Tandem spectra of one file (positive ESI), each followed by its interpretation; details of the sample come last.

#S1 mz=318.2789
strong (>30%): 91.0547 [C7H7+]
medium (5-30%): 318.2782 [precursor]
What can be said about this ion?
Composition C21H36NO+; not identified further. Energy setting: 27.5.

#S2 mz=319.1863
strong (>30%): 69.0705 [C5H9+] 70.0658 [C4H8N+] 84.0450 [C4H6NO+] 95.0859 [C7H11+] 109.1016 [C8H13+] 137.0961 [C9H13O+] 154.1225 [C9H16NO+] 172.1332 [C9H18NO2+] 190.1437 [C9H20NO3+] 301.1752 319.1874 [precursor]
medium (5-30%): 67.0549 [C5H7+] 130.0500 [C5H8NO3+] 302.1580
What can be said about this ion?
C14H27N2O6+; most likely C14H26N2O6 as [M+H]+. No structure assigned. Class: Carboxylic acids and derivatives. Energy setting: 27.5.

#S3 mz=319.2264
strong (>30%): 67.0549 [C5H7+] 79.0546 [C6H7+] 81.0704 [C6H9+] 91.0548 [C7H7+] 93.0705 [C7H9+] 95.0496 [C6H7O+] 95.0863 [C7H11+] 105.0703 [C8H9+] 107.0859 [C8H11+] 131.0855 [C10H11+] 135.0810 [C9H11O+] 319.2256 [precursor]
medium (5-30%): 119.0857 [C9H11+] 301.2148
Identity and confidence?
Level 3: related to FA 18:4, with +C2H2O (+42.0106 Da). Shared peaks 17, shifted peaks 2. Likely C20H30O3, observed as [M+H]+. The scaffold is a hypothesis. Energy setting: 27.5.

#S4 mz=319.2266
strong (>30%): 67.0549 [C5H7+] 71.0862 [C5H11+] 81.0704 [C6H9+] 91.0550 [C7H7+] 95.0860 [C7H11+] 135.0807 [C9H11O+] 273.2209 301.2160 [C20H29O2+]
medium (5-30%): 69.0703 [C5H9+] 83.0500 [C5H7O+] 107.0858 [C8H11+] 119.0859 [C9H11+] 189.1262 319.2262 [precursor]
What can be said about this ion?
Composition C20H31O3+; not identified further. Energy setting: 27.5.

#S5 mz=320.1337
strong (>30%): 85.0290 [C4H5O2+] 109.0288 [C6H5O2+] 141.0546 [C7H9O3+]
medium (5-30%): 56.0502 56.9657 69.0342 [C4H5O+] 70.0659 81.0340 [C5H5O+] 84.0449 86.0970 97.0288 [C5H5O2+] 145.0495 [C6H9O4+] 150.0552 [C8H8NO2+] 256.1097
What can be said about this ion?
C13H22NO8+; most likely C13H18O8 as [M+NH4]+. No structure assigned. Class: Organooxygen compounds. Energy setting: 27.5.
Ranked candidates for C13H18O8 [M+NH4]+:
- Methoxybenzenediol + O-Hex, COc1cc(O)ccc1OC1OC(CO)C(O)C(O)C1O 26%
- COc1cc(O)cc(OC2OC(CO)C(O)C(O)C2O)c1 13%
- Tachioside, COc1cc(OC2OC(CO)C(O)C(O)C2O)ccc1O 12%
- COc1ccc(O)c(OC2OC(CO)C(O)C(O)C2O)c1 7%
- COc1c(O)cccc1OC1OC(CO)C(O)C(O)C1O 6%
- other 36%

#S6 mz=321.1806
strong (>30%): 86.0970 [C5H12N+] 120.0810 [C8H10N+] 128.1070 [C7H14NO+] 166.0864 [C9H12NO2+]
medium (5-30%): 57.0343 [C3H5O+] 91.0547 [C7H7+] 105.0701 [C8H9+] 117.0703 [C9H9+] 119.0860 [C9H11+] 131.0855 [C10H11+] 133.1011 [C10H13+] 145.1009 [C11H13+] 211.1479 [C16H19+] 229.1588 [C16H21O+]
What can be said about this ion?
C17H25N2O4+; most likely C17H24N2O4 as [M+H]+. No structure assigned. Class: Carboxylic acids and derivatives. Energy setting: 27.5.
Ranked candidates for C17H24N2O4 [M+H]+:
- CCC(C)C(NC(C)=O)C(=O)NC(Cc1ccccc1)C(=O)O (in silico) 11%
- CC(=O)NC(CC(C)C)C(=O)NC(Cc1ccccc1)C(=O)O 6%
- other 83%

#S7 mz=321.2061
strong (>30%): 57.0342 [C3H5O+] 67.0550 [C5H7+] 69.0707 [C5H9+] 81.0706 [C6H9+] 91.0547 [C7H7+] 93.0704 [C7H9+] 95.0859 [C7H11+] 105.0705 [C8H9+] 107.0860 [C8H11+] 131.0858 [C10H11+] 163.1120 [C11H15O+] 219.1754 [C15H23O+] 247.1686 321.2060 [precursor]
Which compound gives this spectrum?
Composition C19H29O4+; not identified further. Energy setting: 27.5.

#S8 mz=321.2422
strong (>30%): 81.0703 [C6H9+] 93.0703 [C7H9+] 95.0859 [C7H11+] 105.0704 [C8H9+] 107.0859 [C8H11+] 109.1015 [C8H13+] 123.0808 [C8H11O+] 133.1009 [C10H13+] 147.1170 [C11H15+] 149.1325 [C11H17+] 151.1115 [C10H15O+] 179.1427 [C12H19O+] 303.2306 321.2414 [precursor]
Which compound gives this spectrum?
Composition C20H33O3+; not identified further. Energy setting: 27.5.

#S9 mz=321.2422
strong (>30%): 123.0806 [C8H11O+] 179.1429 [C12H19O+] 321.2423 [precursor]
medium (5-30%): 55.0550 [C4H7+] 67.0549 [C5H7+] 69.0706 [C5H9+] 81.0704 [C6H9+] 95.0860 [C7H11+] 109.0649 [C7H9O+] 135.0809 [C9H11O+] 265.1796 [C16H25O3+]
weak (<5%): 57.0705 [C4H9+] 109.1014 [C8H13+] 303.2317 [C20H31O2+]
What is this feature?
Composition C20H33O3+; not identified further. Energy setting: 27.5.

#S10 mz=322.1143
strong (>30%): 125.0235 [C6H5O3+]
medium (5-30%): 58.9957 69.0341 [C4H5O+] 76.0222 79.0185 [C5H3O+] 84.0449 85.0290 [C4H5O2+] 90.0555 97.0289 [C5H5O2+] 143.0339 [C6H7O4+] 176.0382 193.0642
weak (<5%): 116.0166 130.0500
Which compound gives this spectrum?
C12H20NO9+; most likely C12H16O9 as [M+NH4]+. No structure assigned. Class: Organooxygen compounds. Energy setting: 27.5.
Ranked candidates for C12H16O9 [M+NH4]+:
- O=C(O)c1ccc(COC2OC(CO)C(O)C(O)C2O)o1 (in silico) 20%
- other 80%

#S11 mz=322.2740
strong (>30%): 62.0608 [C2H8NO+]
medium (5-30%): 67.0548 [C5H7+] 81.0704 [C6H9+] 91.0550 [C7H7+] 93.0703 [C7H9+] 95.0859 [C7H11+] 98.9756 107.0860 [C8H11+] 109.1015 [C8H13+] 140.0020 158.0117 282.0137 300.0245 322.2748 [precursor]
Which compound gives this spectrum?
Lipid: NAE 18:3 (C20H35NO2, [M+H]+). Energy setting: 27.5.

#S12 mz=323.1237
strong (>30%): 323.1235 [precursor]
medium (5-30%): 70.0658 [C4H8N+] 107.0495 [C7H7O+] 172.0756 [C11H10NO+] 176.0705 [C10H10NO2+] 190.0860 [C11H12NO2+] 193.0974 [C10H13N2O2+] 200.0700 207.1123 217.0968 [C12H13N2O2+] 235.1077 [C12H15N2O3+] 245.0926 [C13H13N2O3+] 263.1027 [C13H15N2O4+] 306.0976 [C15H16NO6+]
Which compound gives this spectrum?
Composition C15H19N2O6+; not identified further. Energy setting: 27.5.
Ranked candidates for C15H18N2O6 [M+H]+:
- Dietziamide B, CC=C1NC(=O)C(C(C2=C(O)C(=CC)NC2=O)C(O)CO)=C1O 12%
- other 88%

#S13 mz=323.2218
strong (>30%): 67.0549 [C5H7+] 79.0549 [C6H7+] 81.0706 [C6H9+] 93.0706 [C7H9+] 95.0860 [C7H11+] 98.9763 109.1019 [C8H13+] 116.9868 140.0025 181.0298 282.0141 323.2229 [precursor]
medium (5-30%): 91.0551 [C7H7+] 107.0863 [C8H11+]
Identity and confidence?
Composition C19H31O4+; not identified further. Energy setting: 27.5.

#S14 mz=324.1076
strong (>30%): 120.0810 [C8H10N+]
medium (5-30%): 148.0755 [C9H10NO+] 296.1131 [C14H18NO6+] 324.1071 [precursor]
weak (<5%): 149.0840
Which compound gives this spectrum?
Ion formula probably C15H18NO7+. Energy setting: 27.5.

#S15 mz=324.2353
strong (>30%): 135.0804 [C9H11O+]
medium (5-30%): 107.0862 [C8H11+] 324.2349 [precursor]
What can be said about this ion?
C19H34NOS+ fits the precursor and fragments; [M+H]+ of C19H33NOS. Structure not assigned. Energy setting: 27.5.

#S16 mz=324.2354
strong (>30%): 135.0805 [C9H11O+]
medium (5-30%): 324.2347 [precursor]
weak (<5%): 107.0861 [C8H11+]
Annotation?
Level 4: C19H33NOS | [M+H]+. Energy setting: 27.5.

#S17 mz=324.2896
strong (>30%): 62.0608 [C2H8NO+]
medium (5-30%): 67.0550 [C5H7+] 69.0706 [C5H9+] 81.0705 [C6H9+] 95.0859 [C7H11+] 324.2901 [precursor]
weak (<5%): 55.0550 [C4H7+] 109.1014 [C8H13+]
Identity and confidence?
Lipid NAE 18:2 (C20H37NO2, [M+H]+); chains and positions are not fixed. Energy setting: 27.5.

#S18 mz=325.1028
strong (>30%): 150.0549 [C8H8NO2+]
medium (5-30%): 94.0656 [C6H8N+] 122.0604 [C7H8NO+] 134.0598 [C8H8NO+] 151.0869 [C8H11N2O+]
weak (<5%): 149.0701 152.0704 [C8H10NO2+]
What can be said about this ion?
Composition C14H17N2O7+; not identified further. Energy setting: 27.5.

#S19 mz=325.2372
strong (>30%): 67.0548 [C5H7+] 69.0704 [C5H9+] 71.0860 [C5H11+] 81.0704 [C6H9+] 95.0858 [C7H11+] 109.0652 [C7H9O+] 165.1273 [C11H17O+] 289.2162 [C19H29O2+] 307.2271 [C19H31O3+]
medium (5-30%): 55.0550 [C4H7+] 57.0706 [C4H9+] 79.0546 [C6H7+] 93.0700 [C7H9+] 107.0860 [C8H11+]
What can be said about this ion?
C19H33O4+; most likely C19H32O4 as [M+H]+. No structure assigned. Energy setting: 27.5.

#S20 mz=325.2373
strong (>30%): 55.0549 [C4H7+] 67.0549 [C5H7+] 69.0703 [C5H9+] 79.0549 [C6H7+] 81.0705 [C6H9+] 83.0861 [C6H11+] 91.0548 [C7H7+] 93.0704 [C7H9+] 95.0860 [C7H11+] 105.0701 [C8H9+] 131.0864 [C10H11+] 145.1010 [C11H13+] 163.1118 [C11H15O+] 307.2243
Best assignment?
C19H33O4+; most likely C19H32O4 as [M+H]+. No structure assigned. Energy setting: 27.5.

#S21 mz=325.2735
strong (>30%): 55.0550 [C4H7+] 57.0707 [C4H9+] 67.0549 [C5H7+] 69.0706 [C5H9+] 71.0862 [C5H11+] 81.0705 [C6H9+] 93.0704 [C7H9+] 95.0860 [C7H11+] 107.0860 [C8H11+] 109.1013 [C8H13+] 223.1692 [C14H23O2+] 237.1842 251.2003 [C16H27O2+] 307.2635 [C20H35O2+]
What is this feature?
Composition C20H37O3+; not identified further. Energy setting: 27.5.

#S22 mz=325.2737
strong (>30%): 67.0550 [C5H7+] 69.0706 [C5H9+] 81.0705 [C6H9+] 93.0704 [C7H9+] 95.0860 [C7H11+] 97.1016 [C7H13+] 105.0702 [C8H9+] 107.0859 [C8H11+] 109.1016 [C8H13+] 121.1015 [C9H13+]
medium (5-30%): 55.0551 [C4H7+] 123.1169 [C9H15+] 149.1327 [C11H17+] 163.1483 [C12H19+]
Identity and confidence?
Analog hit: FA 18:1;O2 | [M+H-H2O]+ | delta +28.0313 | +C2H4. (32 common, 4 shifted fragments) That gives C20H37O3+. Reads as C2H4 more (chain two carbons longer, or two methyls). The link is tentative. Energy setting: 27.5.

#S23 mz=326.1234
strong (>30%): 98.9846 132.0809 [C9H10N+] 280.1178 [C14H18NO5+]
medium (5-30%): 70.0659 [C4H8N+] 105.0702 [C8H9+] 117.0578 130.0652 [C9H8N+] 178.0860 [C10H12NO2+] 326.1234 [precursor]
weak (<5%): 91.0547 [C7H7+] 103.0544 [C8H7+] 107.0493 [C7H7O+] 120.0810 [C8H10N+]
Which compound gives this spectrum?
C15H20NO7+; most likely C15H19NO7 as [M+H]+. No structure assigned. Class: Carboxylic acids and derivatives. Energy setting: 27.5.

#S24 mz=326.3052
strong (>30%): 88.0762 [C4H10NO+] 326.3047 [precursor]
medium (5-30%): 57.0707 [C4H9+] 70.0658 [C4H8N+] 71.0861 [C5H11+] 85.1018 [C6H13+] 98.9846
weak (<5%): 95.0856 [C7H11+]
Which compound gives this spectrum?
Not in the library, but it fragments like Palmitoylethanolamide (CCCCCCCCCCCCCCCC(=O)NCCO) offset by +26.0157 = +C2H2. (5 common, 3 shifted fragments) Formula C20H39NO2, [M+H]+. Most simply C2H2 more (two carbons and a double bond), position undetermined. The formula is firmer than the structure. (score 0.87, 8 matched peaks). Energy setting: 27.5.

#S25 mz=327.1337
strong (>30%): 157.0522 [C10H7NO+•] 264.1016 [C17H14NO2+]
medium (5-30%): 98.9846 105.0576 107.0495 [C7H7O+] 129.0572 [C9H7N+•] 159.0680 172.0757 [C11H10NO+] 222.0903 250.0856 266.1178 [C17H16NO2+] 274.0852 292.0962 309.1231
Best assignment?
C18H19N2O4+; most likely C18H18N2O4 as [M+H]+. No structure assigned. Energy setting: 27.5.
Ranked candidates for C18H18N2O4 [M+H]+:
- O=C(NCCc1c[nH]c2ccc(O)cc12)C(O)c1ccc(O)cc1 (in silico) 19%
- other 81%

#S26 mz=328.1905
strong (>30%): 98.9846 107.0495 [C7H7O+] 282.1851 [C19H24NO+] 328.1900 [precursor]
medium (5-30%): 107.0732 [C7H9N+•] 120.0811 [C8H10N+] 121.0650 [C8H9O+] 132.0808 [C9H10N+] 133.0887 140.0108 146.0960 [C10H12N+] 213.1142 226.1231 [C15H16NO+] 240.1388 [C16H18NO+]
Best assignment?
Composition C20H26NO3+; not identified further. Energy setting: 27.5.

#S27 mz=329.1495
strong (>30%): 107.0495 [C7H7O+] 130.0653 [C9H8N+] 224.1069 [C15H14NO+] 270.1123 [C16H16NO3+]
medium (5-30%): 91.0549 [C7H7+] 98.9845 103.0546 [C8H7+] 121.0651 [C8H9O+] 179.0858 [C14H11+] 206.0967 [C15H12N+] 266.1177 [C17H16NO2+] 283.1439 [C17H19N2O2+] 329.1492 [precursor]
weak (<5%): 159.0683
Which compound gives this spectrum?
C18H21N2O4+; most likely C18H20N2O4 as [M+H]+. No structure assigned. Energy setting: 27.5.

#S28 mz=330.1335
strong (>30%): 107.0494 [C7H7O+] 224.1070 [C15H14NO+] 270.1116 284.1271 330.1328 [precursor]
medium (5-30%): 91.0548 [C7H7+] 98.9846 103.0546 [C8H7+] 107.0733 [C7H9N+•] 121.0650 [C8H9O+] 130.0653 [C9H8N+] 179.0857 [C14H11+] 206.0961 [C15H12N+] 266.1177 [C17H16NO2+]
Best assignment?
C18H20NO5+; most likely C18H19NO5 as [M+H]+. No structure assigned. Energy setting: 27.5.

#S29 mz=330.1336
strong (>30%): 248.1067 [C17H14NO+] 266.1173 [C17H16NO2+]
medium (5-30%): 98.9845 103.0549 [C8H7+] 107.0495 [C7H7O+] 144.0807 [C10H10N+] 172.0755 [C11H10NO+] 207.0810 [C15H11O+] 284.1282 [C17H18NO3+] 312.1222
weak (<5%): 179.0861 [C14H11+]
Annotation?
C18H20NO5+; most likely C18H19NO5 as [M+H]+. No structure assigned. Energy setting: 27.5.
Ranked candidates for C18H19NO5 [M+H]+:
- CN1C(=O)C(O)C(O)(c2ccccc2)C1C(O)c1cccc(O)c1 19%
- O=C(O)C(Cc1ccccc1)NC(Cc1ccc(O)cc1)C(=O)O 15%
- other 66%

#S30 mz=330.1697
strong (>30%): 98.9845 107.0495 [C7H7O+] 178.1226 [C11H16NO+] 330.1696 [precursor]
medium (5-30%): 70.0658 [C4H8N+] 72.0815 [C4H10N+] 84.0814 [C5H10N+] 86.0970 [C5H12N+] 116.0709 [C5H10NO2+] 160.1120 [C11H14N+] 206.1176 [C12H16NO2+] 223.1200 224.1278 [C12H18NO3+] 266.1535
Which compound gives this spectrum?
Composition C19H24NO4+; not identified further. Class: Carboxylic acids and derivatives. Energy setting: 27.5.

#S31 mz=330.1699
strong (>30%): 91.0548 [C7H7+] 98.9847 284.1645 [C18H22NO2+]
medium (5-30%): 56.9657 85.9846 107.0732 [C7H9N+•] 123.0445 [C7H7O2+] 137.0599 [C8H9O2+] 160.1116 [C11H14N+] 161.1200 [C11H15N+•] 174.1277 [C12H16N+] 280.7152 296.2551
What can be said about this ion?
Composition C19H24NO4+; not identified further. Energy setting: 27.5.

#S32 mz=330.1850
strong (>30%): 91.0547 [C7H7+] 330.1851 [precursor]
medium (5-30%): 105.0702 [C8H9+] 238.1225 [C16H16NO+]
weak (<5%): 181.1014 [C14H13+]
Identity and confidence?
Precursor ion composition C23H24NO+; no structure assigned. Energy setting: 27.5.

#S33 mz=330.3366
strong (>30%): 330.3363 [precursor]
medium (5-30%): 57.0707 [C4H9+] 70.0659 71.0861 [C5H11+] 88.0763 102.0918 106.0867 312.3262 [C20H42NO+]
weak (<5%): 58.0656 62.0608 85.1017 [C6H13+] 214.1175 326.3239
Annotation?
Composition C20H44NO2+; not identified further. Energy setting: 27.5.

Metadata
Source given for the study: Marchantia polymorpha
Acquired on: Q Exactive
Title: Reference metabolome of Marchantia polymorpha, several tissues, redundant spectra removed
